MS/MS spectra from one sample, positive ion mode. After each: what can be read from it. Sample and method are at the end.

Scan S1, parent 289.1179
123.043 -- 999 C7H7O2+; 200.107 -- 526 C13H14NO+ (loss of C2H3NO3); 147.043 -- 510 C9H7O2+; 246.111 -- 479 C14H16NO3+ (loss of HNCO); 119.048 -- 458 C8H7O+; 165.054 -- 290 C9H9O3+; 107.049 -- 249 C7H7O+; 82.065 -- 185 C5H8N+; 226.086 -- 146 C14H12NO2+ (loss of CH5NO2); 95.049 -- 113 C6H7O+.
Annotation?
C15H17N2O4+; most likely C15H16N2O4 as [M+H]+. No structure assigned. Retention 187 s.

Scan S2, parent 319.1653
319.166 -- 999 C17H23N2O4+ precursor; 107.048 -- 705 C7H7O+; 229.133 -- 488 C14H17N2O+ (loss of C3H6O3); 122.083 -- 459; 241.133 -- 450 C15H17N2O+ (loss of C2H6O3); 177.102 -- 428 C10H13N2O+; 283.143 -- 390 C17H19N2O2+ (loss of 2 H2O); 301.155 -- 389 C17H21N2O3+ (loss of H2O); 135.090 -- 214; 195.111 -- 171 C10H15N2O2+.
What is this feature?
C17H23N2O4+; most likely C17H22N2O4 as [M+H]+. No structure assigned. Retention 188 s.

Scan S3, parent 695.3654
695.366 -- 999 C37H51N4O9+ precursor; 222.112 -- 207 C12H16NO3+; 293.186 -- 117; 531.318 -- 31; 223.115 -- 29; 457.234 -- 23; 294.189 -- 21; 513.308 -- 17; 474.260 -- 13; 221.128 -- 10 C12H17N2O2+.
Annotation?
C37H51N4O9+; most likely C37H50N4O9 as [M+H]+. No structure assigned. Likely class: Phenols. Retention 191 s.
Chance of each structure for C37H50N4O9 [M+H]+: NCCCN(CCCCN(CCCNC(=O)CCc1ccc(O)c(O)c1)C(=O)CCc1ccc(O)c(O)c1)C(=O)CCc1ccc(O)c(O)c1: 19%; O=C(CCc1ccc(O)c(O)c1)NCCCNCCCCN(CCCNC(=O)CCc1ccc(O)c(O)c1)C(=O)CCc1ccc(O)c(O)c1 (in silico): 19%; other: 62%

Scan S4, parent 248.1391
147.078 -- 999; 202.133 -- 717 C12H16N3+ (loss of CH2O2); 148.085 -- 341 C8H10N3+; 160.086 -- 299 C9H10N3+ (loss of C4H8O2); 146.071 -- 260 C8H8N3+; 248.138 -- 210 C13H18N3O2+ precursor; 133.075 -- 88 C8H9N2+; 203.134 -- 74; 121.076 -- 63 C7H9N2+; 191.152 -- 56.
Best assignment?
C13H18N3O2+; most likely C13H17N3O2 as [M+H]+. No structure assigned. Retention 198 s.

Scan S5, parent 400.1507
188.070 -- 999 C11H10NO2+; 146.059 -- 511 C9H8NO+; 130.064 -- 376 C9H8N+; 323.103 -- 261 C18H15N2O4+ (loss of C2H7NO2); 272.093 -- 190; 144.079 -- 161 C10H10N+; 189.073 -- 109; 297.124 -- 108 C17H17N2O3+; 365.113 -- 101 C20H17N2O5+ (loss of H2O + NH3); 160.039 -- 100 C9H6NO2+.
Which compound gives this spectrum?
C20H22N3O6+; most likely C20H21N3O6 as [M+H]+. No structure assigned. Likely class: Carboxylic acids and derivatives. Retention 199 s.

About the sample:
Organism or sample type: Solanum tuberosum
Acquired on: maXis
Preparation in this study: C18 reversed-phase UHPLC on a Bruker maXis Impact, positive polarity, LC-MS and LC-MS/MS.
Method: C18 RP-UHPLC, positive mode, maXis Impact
Data set: Food potato 2018
Keywords: Food, potato
Accession: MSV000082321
